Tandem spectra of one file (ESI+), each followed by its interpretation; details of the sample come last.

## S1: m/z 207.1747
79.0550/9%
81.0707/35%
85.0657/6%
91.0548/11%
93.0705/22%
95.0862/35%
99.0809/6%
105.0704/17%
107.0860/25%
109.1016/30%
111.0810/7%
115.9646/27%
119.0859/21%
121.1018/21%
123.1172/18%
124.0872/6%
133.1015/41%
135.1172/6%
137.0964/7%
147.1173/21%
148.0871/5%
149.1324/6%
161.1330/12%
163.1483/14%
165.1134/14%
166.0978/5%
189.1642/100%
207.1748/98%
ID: Main product ions: 189.1642 C14H21+, 133.1015 C10H13+, 95.0862 C7H11+. Ion formula C14H23O+; adduct and structure open. Estimated probability 1.00. Retention 4.0 min.

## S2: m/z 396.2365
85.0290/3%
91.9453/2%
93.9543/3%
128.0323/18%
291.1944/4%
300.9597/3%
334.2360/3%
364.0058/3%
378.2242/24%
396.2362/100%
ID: Not annotated. Retention 4.8 min.

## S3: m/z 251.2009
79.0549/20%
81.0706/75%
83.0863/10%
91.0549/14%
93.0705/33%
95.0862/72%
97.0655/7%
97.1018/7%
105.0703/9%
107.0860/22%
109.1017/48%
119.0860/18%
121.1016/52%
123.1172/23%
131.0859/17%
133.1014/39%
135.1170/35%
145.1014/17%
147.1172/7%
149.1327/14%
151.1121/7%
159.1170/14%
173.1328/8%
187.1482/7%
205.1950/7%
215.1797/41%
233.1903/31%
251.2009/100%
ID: Fragment formulas: 215.1797 C16H23+, 133.1014 C10H13+, 121.1016 C9H13+, 109.1017 C8H13+, 95.0862 C7H11+, 81.0706 C6H9+. Ion formula C16H27O2+; adduct and structure open. Estimated probability 1.00. Retention 4.8 min.

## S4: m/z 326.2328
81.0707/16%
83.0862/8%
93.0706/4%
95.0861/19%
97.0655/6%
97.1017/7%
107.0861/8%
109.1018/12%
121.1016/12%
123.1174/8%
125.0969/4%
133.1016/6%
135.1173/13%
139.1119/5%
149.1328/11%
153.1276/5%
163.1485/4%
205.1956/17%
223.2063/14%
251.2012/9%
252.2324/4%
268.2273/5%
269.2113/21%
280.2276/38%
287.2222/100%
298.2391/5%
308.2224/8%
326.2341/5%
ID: Assigned ions: 287.2222 C16H31O4+, 280.2276 C17H30NO2+, 95.0861 C7H11+. Ion formula C18H32NO4+; adduct and structure open. Estimated probability 0.96. Retention 5.0 min.

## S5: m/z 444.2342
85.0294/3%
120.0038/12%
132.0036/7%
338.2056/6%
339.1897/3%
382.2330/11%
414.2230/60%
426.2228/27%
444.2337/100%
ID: Not annotated. Retention 5.1 min.

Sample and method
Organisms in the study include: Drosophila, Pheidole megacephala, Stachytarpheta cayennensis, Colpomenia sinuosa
Acquired on: Q Exactive
This injection: extract: methanol-water (4:1); latitude and longitude as deposited: 21.63 N, 158.04 W; method: C18 reverse phase, positive mode, Q Exactive; material: insect
Data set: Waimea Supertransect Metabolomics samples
